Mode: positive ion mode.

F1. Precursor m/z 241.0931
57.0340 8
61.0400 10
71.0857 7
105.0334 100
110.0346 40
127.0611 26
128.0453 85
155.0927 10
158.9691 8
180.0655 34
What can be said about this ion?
The ion is C9H13N4O4+. It comes off at 0.5 min.
Chance of each structure: Acadesine, NC(=O)c1ncn(C2OC(CO)C(O)C2O)c1N as [M+H-H2O]+ (30%); C=C1OC(n2cnc(C(N)=O)c2N)C(O)C1O as [M+H]+ (in silico) (4%); something else (66%)

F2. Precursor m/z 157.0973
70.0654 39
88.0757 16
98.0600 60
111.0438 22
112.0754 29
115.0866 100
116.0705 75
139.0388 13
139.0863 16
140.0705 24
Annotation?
Fragments: 116.0705 C5H10NO2+, 115.0866 C5H11N2O+. The ion is C7H13N2O2+. May be an in-source fragment. It comes off at 0.4 min.

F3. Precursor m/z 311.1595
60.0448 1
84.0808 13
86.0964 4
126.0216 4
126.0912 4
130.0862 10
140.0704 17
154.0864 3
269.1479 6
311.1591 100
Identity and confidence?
Assigned ions: 154.0864 C8H12NO2+, 140.0704 C7H10NO2+, 130.0862 C6H12NO2+, 126.0912 C7H12NO+, 86.0964 C5H12N+, 84.0808 C5H10N+. C15H23N2O5+; most likely C15H22N2O5 as [M+H]+. No structure assigned. Likely class: Carboxylic acids and derivatives. It comes off at 1.0 min.
Chance of each structure for C15H22N2O5 [M+H]+: COc1cn(CCCCC(NC(C)=O)C(=O)O)c(C)cc1=O (in silico) (7%); CCc1c(O)c(=O)ccn1CCCCC(NC(C)=O)C(=O)O (in silico) (3%); something else (90%)

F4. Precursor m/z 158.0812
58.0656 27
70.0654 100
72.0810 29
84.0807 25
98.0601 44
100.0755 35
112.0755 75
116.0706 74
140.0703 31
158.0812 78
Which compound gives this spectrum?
Fragments: 116.0706 C5H10NO2+, 112.0755 C6H10NO+, 98.0601 C5H8NO+, 70.0654 C4H8N+. The ion is C7H12NO3+. It comes off at 0.5 min.

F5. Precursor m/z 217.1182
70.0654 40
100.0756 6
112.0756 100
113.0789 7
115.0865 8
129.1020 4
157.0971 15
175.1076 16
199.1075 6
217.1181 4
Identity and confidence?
Assigned ions: 199.1075 C9H15N2O3+, 175.1076 C7H15N2O3+, 157.0971 C7H13N2O2+, 115.0865 C5H11N2O+, 112.0756 C6H10NO+, 70.0654 C4H8N+. [M+H]+, C9H16N2O4, CC(=O)NCCCC(NC(C)=O)C(=O)O, 2,5-Bis(acetylamino)pentanoic acid [level 2]. It comes off at 0.4 min.

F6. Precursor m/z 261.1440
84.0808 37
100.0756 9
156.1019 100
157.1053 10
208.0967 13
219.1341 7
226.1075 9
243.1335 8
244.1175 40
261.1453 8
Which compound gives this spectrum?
C11H21N2O5+; most likely C11H20N2O5 as [M+H]+. No structure assigned. Likely class: Carboxylic acids and derivatives. It comes off at 0.5 min.

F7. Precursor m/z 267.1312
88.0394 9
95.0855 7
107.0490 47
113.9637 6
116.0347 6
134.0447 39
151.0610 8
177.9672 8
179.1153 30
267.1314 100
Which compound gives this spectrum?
C11H20N2NaO4+; most likely C11H20N2O4 as [M+Na]+. No structure assigned. Another ion of the same compound would help confirm this. It comes off at 0.8 min.

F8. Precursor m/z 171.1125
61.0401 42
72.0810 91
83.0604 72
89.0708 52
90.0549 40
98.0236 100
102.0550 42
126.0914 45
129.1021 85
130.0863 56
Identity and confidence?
The ion is C8H15N2O2+. It comes off at 0.6 min.

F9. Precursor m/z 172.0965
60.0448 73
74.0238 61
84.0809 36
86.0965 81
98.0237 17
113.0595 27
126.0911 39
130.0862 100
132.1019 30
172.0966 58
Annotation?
Fragment formulas: 130.0862 C6H12NO2+, 126.0911 C7H12NO+, 86.0965 C5H12N+, 84.0809 C5H10N+, 74.0238 C2H4NO2+, 60.0448 C2H6NO+. C8H14NO3+; most likely C8H13NO3 as [M+H]+. No structure assigned. It comes off at 0.4 min.

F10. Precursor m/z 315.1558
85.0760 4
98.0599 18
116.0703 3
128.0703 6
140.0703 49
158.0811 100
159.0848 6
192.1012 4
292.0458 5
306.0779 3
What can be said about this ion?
The ion is C14H23N2O6+. It comes off at 0.5 min.

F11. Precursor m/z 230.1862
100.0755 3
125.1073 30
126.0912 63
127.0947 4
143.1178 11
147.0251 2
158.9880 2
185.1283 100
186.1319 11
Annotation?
Fragment formulas: 185.1283 C9H17N2O2+, 126.0912 C7H12NO+. The ion is C11H24N3O2+. Likely class: Carboxylic acids and derivatives. It comes off at 0.7 min.

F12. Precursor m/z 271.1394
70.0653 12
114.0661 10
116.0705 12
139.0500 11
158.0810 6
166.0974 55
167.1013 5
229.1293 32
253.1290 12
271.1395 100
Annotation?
C11H19N4O4+; most likely C11H18N4O4 as [M+H]+. No structure assigned. Likely class: Carboxylic acids and derivatives. It comes off at 0.4 min.
Chance of each structure for C11H18N4O4 [M+H]+: CC(=O)NC(CCCN=C1NC(=O)C(C)N1)C(=O)O (in silico) (20%); something else (80%)

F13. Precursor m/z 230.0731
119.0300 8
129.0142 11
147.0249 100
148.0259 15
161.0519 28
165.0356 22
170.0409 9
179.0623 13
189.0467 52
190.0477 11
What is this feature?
No confident match or formula. It comes off at 0.2 min.

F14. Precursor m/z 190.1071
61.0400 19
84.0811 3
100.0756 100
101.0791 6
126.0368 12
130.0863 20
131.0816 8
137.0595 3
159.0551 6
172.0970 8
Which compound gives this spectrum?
Assigned ions: 172.0970 C8H14NO3+, 130.0863 C6H12NO2+, 100.0756 C5H10NO+. The ion is C8H16NO4+. It comes off at 0.6 min.

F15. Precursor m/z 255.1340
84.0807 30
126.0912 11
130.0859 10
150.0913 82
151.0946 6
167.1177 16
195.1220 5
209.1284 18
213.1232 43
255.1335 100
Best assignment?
The ion is C12H19N2O4+. Likely class: Carboxylic acids and derivatives. It comes off at 0.6 min.

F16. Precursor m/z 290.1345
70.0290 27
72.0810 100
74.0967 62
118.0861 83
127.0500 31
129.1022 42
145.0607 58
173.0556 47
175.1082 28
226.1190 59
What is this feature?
C11H20N3O6+; most likely C11H19N3O6 as [M+H]+. No structure assigned. It comes off at 0.4 min.
Chance of each structure for C11H19N3O6 [M+H]+: Asp-Gly-Val, CC(C)C(NC(=O)CNC(=O)C(N)CC(=O)O)C(=O)O (14%); CC(C)C(NC(=O)CNC(=O)CC(N)C(=O)O)C(=O)O (in silico) (4%); something else (82%)

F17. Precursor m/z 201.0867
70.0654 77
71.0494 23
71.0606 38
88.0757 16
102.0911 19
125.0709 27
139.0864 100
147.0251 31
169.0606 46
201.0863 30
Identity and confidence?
The ion is C8H13N2O4+. It comes off at 0.3 min.

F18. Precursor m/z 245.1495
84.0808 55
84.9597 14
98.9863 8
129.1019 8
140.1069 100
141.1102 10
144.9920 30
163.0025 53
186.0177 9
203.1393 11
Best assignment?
C11H21N2O4+; most likely C11H20N2O4 as [M+H]+. No structure assigned. Likely class: Carboxylic acids and derivatives. It comes off at 0.7 min.
Chance of each structure for C11H20N2O4 [M+H]+: 2-acetamido-6-(propanoylamino)hexanoic acid, CCC(=O)NCCCCC(NC(C)=O)C(=O)O (in silico) (15%); something else (85%)

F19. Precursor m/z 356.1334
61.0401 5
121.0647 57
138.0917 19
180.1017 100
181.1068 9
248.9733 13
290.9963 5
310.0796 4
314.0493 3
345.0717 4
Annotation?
Fragment formulas: 180.1017 C10H14NO2+, 138.0917 C8H12NO+, 121.0647 C8H9O+. C16H22NO8+; most likely C16H21NO8 as [M+H]+. No structure assigned. It comes off at 0.8 min.
Chance of each structure for C16H21NO8 [M+H]+: CC(=O)NCCc1ccc(OC2OC(C(=O)O)C(O)C(O)C2O)cc1 (in silico) (21%); something else (79%)

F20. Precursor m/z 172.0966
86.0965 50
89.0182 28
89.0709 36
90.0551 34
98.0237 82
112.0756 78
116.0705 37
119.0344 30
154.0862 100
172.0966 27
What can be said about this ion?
C8H14NO3+; most likely C8H13NO3 as [M+H]+. No structure assigned. It comes off at 1.0 min.

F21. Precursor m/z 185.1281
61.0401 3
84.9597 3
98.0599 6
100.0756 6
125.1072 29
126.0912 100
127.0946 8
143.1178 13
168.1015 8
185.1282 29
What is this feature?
The ion is C9H17N2O2+. It comes off at 0.6 min.

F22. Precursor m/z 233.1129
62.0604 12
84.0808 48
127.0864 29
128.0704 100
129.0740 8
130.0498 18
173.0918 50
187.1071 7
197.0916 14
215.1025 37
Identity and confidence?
C9H17N2O5+; most likely C9H16N2O5 as [M+H]+. No structure assigned. Likely class: Carboxylic acids and derivatives. It comes off at 0.4 min.
Chance of each structure for C9H16N2O5 [M+H]+: 2-acetamido-5-(2-hydroxyethylamino)-5-oxopentanoic acid, CC(=O)NC(CCC(=O)NCCO)C(=O)O (in silico) (19%); something else (81%)

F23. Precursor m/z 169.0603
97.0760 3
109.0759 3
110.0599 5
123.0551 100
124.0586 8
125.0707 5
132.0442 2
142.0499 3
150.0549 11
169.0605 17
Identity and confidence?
Assigned ions: 125.0707 C6H9N2O+, 123.0551 C6H7N2O+, 110.0599 C6H8NO+. The ion is C7H9N2O3+. Co-elutes with F17, which gives this ion as a fragment: possibly formed in the source. It comes off at 0.4 min.

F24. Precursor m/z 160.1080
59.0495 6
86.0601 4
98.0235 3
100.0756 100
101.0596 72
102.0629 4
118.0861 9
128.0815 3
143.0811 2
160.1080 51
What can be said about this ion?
Peaks explained: 101.0596 C5H9O2+, 100.0756 C5H10NO+. Level 3: related to the [M+H]+ ion of 4-guanidinobutanoic acid, NC(N)=NCCCC(=O)O, with +CH2 (+14.0157 Da). Formula C6H13N3O2, [M+H]+. The scaffold is a hypothesis. It comes off at 0.4 min.

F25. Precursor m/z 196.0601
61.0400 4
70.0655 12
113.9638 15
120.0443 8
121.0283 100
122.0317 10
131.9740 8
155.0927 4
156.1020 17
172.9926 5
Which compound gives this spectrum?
Main product ions: 121.0283 C7H5O2+, 120.0443 C7H6NO+. The ion is C9H10NO4+. It comes off at 0.8 min.

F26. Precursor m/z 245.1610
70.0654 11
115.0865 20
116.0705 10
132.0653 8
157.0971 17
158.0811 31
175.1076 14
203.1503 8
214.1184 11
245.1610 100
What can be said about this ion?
Peaks explained: 158.0811 C7H12NO3+, 115.0865 C5H11N2O+. C10H21N4O3+; most likely C10H20N4O3 as [M+H]+. No structure assigned. Likely class: Carboxylic acids and derivatives. It comes off at 0.4 min.
Chance of each structure for C10H20N4O3 [M+H]+: CN=C(NC)NCCCC(NC(C)=O)C(=O)O (in silico) (23%); something else (77%)

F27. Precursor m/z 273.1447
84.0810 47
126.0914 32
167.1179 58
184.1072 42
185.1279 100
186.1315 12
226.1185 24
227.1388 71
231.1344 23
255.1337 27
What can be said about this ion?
Fragment formulas: 227.1388 C11H19N2O3+, 185.1279 C9H17N2O2+, 167.1179 C9H15N2O+. C12H21N2O5+; most likely C12H20N2O5 as [M+H]+. No structure assigned. Likely class: Carboxylic acids and derivatives. It comes off at 0.6 min.
Chance of each structure for C12H20N2O5 [M+H]+: 2-acetamido-6-(4-hydroxy-2-oxopyrrolidin-1-yl)hexanoic acid, CC(=O)NC(CCCCN1CC(O)CC1=O)C(=O)O (50%); something else (50%)

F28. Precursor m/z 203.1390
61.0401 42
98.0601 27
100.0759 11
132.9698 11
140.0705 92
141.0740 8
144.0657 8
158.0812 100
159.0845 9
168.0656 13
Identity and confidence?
Assigned ions: 158.0812 C7H12NO3+, 140.0705 C7H10NO2+, 100.0759 C5H10NO+, 98.0601 C5H8NO+. The ion is C9H19N2O3+. It comes off at 0.5 min.

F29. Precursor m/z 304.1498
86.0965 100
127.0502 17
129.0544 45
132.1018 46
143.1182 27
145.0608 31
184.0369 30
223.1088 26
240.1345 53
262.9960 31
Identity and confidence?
C12H22N3O6+; most likely C12H21N3O6 as [M+H]+. No structure assigned. It comes off at 0.7 min.

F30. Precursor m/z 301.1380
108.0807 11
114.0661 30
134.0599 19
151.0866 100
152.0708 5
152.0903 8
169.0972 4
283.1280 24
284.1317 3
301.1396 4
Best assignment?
C13H21N2O6+; most likely C13H20N2O6 as [M+H]+. No structure assigned. It comes off at 0.4 min.

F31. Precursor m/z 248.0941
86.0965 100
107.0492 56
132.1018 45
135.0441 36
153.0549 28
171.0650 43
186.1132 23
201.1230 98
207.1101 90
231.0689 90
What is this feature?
The ion is C10H18NO4S+. It comes off at 0.7 min.

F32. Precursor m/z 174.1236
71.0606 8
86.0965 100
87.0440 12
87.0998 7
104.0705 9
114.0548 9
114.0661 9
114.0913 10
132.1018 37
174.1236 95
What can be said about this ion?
Main product ions: 132.1018 C6H14NO2+, 114.0913 C6H12NO+, 114.0661 C4H8N3O+, 104.0705 C4H10NO2+, 87.0440 C4H7O2+, 86.0965 C5H12N+. C7H16N3O2+; most likely C7H15N3O2 as [M+H]+. No structure assigned. It comes off at 0.4 min.
Chance of each structure for C7H15N3O2 [M+H]+: N-amidino-leucine, CC(C)CC(NC(=N)N)C(=O)O (15%); N-amidino-isoleucine, CCC(C)C(NC(=N)N)C(=O)O (6%); CN=C(NC)NCCCC(=O)O (in silico) (5%); CC(C)C(C(=O)O)N(C)C(=N)N (in silico) (4%); something else (70%)

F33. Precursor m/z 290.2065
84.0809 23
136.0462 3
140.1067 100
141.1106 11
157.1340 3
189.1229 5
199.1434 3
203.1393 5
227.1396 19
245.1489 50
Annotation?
Tentative composition C13H28N3O4+. It comes off at 0.7 min.

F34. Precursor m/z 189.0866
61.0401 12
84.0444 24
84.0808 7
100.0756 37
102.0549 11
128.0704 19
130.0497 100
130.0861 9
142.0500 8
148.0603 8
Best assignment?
C7H13N2O4+; most likely C7H12N2O4 as [M+H]+. No structure assigned. It comes off at 0.4 min.

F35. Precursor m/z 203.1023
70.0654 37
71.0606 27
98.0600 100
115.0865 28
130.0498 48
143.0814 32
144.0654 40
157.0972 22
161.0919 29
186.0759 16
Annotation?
C8H15N2O4+; most likely C8H14N2O4 as [M+H]+. No structure assigned. Likely class: Carboxylic acids and derivatives. It comes off at 0.4 min.

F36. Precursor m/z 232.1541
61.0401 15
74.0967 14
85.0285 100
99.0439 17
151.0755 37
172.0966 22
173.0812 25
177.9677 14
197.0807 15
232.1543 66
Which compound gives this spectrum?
Assigned ions: 173.0812 C8H13O4+, 172.0966 C8H14NO3+, 151.0755 C9H11O2+, 99.0439 C5H7O2+, 85.0285 C4H5O2+, 74.0967 C4H12N+. Lipid: CAR 4:0 (C11H21NO4, [M+H]+). Branching and the place of the chain on the backbone are not determined. It comes off at 0.6 min.

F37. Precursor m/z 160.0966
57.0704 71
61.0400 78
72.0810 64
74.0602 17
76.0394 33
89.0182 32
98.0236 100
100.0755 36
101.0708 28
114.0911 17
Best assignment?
Assigned ions: 100.0755 C5H10NO+, 98.0236 C4H4NO2+, 76.0394 C2H6NO2+, 74.0602 C3H8NO+, 72.0810 C4H10N+, 57.0704 C4H9+. C7H14NO3+; most likely C7H13NO3 as [M+H]+. No structure assigned. It comes off at 0.9 min.

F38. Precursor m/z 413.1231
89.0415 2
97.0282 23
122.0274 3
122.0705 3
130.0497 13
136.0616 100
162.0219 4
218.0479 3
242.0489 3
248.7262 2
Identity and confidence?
C15H21N6O6S+; most likely C15H20N6O6S as [M+H]+. No structure assigned. Likely class: 5'-deoxyribonucleosides. It comes off at 0.5 min.
Chance of each structure for C15H20N6O6S [M+H]+: CC(=O)NC(CSCC1OC(n2cnc3c(N)ncnc32)C(O)C1O)C(=O)O (in silico) (22%); something else (78%)

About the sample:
Source: Rattus norvegicus
Mass spectrometer: Q Exactive
Study design: Rat plasma and urine were profiled by untargeted LC-MS/MS to study gut microbiome metabolites that are cleared by renal organic anion transporters. The runs include plasma and urine samples from rats, blanks, standard mixes, resuspension solvent and wash runs.
Preparation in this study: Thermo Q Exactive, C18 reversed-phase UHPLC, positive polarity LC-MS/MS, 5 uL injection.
Run details: material: urine; method: C18 RP-UHPLC, Q Exactive, positive mode
Keywords: Urine, Plasma, metabolomics
